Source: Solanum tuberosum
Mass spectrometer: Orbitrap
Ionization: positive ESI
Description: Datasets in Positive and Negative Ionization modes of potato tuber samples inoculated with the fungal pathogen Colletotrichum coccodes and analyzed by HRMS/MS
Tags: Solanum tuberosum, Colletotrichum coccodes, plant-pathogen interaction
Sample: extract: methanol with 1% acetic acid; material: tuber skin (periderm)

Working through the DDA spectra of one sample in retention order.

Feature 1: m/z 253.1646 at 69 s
50.9464:5 57.0344:57[C3H5O+] 57.0707:6[C4H9+] 69.0707:100[C5H9+] 71.0865:9[C5H11+] 75.0448:85[C3H7O2+] 87.0446:7[C4H7O2+] 87.0810:11[C5H11O+] 93.0552:74[C3H9O3+] 135.0371:6 161.1170:36[C8H17O3+ (C3H8O3 lost)] 197.2383:6 205.7832:5 253.1646:33[C11H25O6+ precursor]
Call: Ion C11H25O6+, likely [M+H]+ of C11H24O6; structure open. Estimated probability 0.99.
Chance of each structure for C11H24O6 [M+H]+: CC(C)(COCC(O)CO)COCC(O)CO: 0.18; 3-[5-(2,3-dihydroxypropoxy)pentoxy]propane-1,2-diol, OCC(O)COCCCCCOCC(O)CO: 0.13; 3-[2-(2,3-dihydroxypropoxymethyl)butoxy]propane-1,2-diol, CCC(COCC(O)CO)COCC(O)CO: 0.07; other: 0.62

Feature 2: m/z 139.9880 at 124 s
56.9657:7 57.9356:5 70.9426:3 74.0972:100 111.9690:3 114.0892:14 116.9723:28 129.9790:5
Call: Unknown.

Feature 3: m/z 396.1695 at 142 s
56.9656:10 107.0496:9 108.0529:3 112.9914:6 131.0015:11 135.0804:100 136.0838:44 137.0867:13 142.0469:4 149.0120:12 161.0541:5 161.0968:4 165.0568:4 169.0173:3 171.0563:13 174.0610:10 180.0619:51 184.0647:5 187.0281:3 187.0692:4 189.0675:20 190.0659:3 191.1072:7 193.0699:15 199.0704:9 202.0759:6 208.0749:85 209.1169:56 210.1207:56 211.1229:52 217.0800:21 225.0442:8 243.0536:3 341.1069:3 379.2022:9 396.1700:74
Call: No annotation.

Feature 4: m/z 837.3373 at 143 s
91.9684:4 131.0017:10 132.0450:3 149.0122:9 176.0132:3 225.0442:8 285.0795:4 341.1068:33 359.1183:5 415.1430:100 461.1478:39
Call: No confident match or formula.

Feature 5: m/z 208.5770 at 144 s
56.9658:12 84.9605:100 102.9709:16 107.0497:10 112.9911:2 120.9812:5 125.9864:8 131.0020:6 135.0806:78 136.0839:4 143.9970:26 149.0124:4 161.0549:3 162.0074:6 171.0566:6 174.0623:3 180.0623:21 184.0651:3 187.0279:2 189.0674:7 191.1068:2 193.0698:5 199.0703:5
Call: Not annotated.

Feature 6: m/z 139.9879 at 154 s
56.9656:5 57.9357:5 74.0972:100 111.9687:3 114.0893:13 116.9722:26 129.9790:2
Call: Unknown.

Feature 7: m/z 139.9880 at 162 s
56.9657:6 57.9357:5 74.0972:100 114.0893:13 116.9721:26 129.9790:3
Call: Not annotated.

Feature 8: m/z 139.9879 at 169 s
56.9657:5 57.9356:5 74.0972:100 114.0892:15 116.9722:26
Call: Unknown.
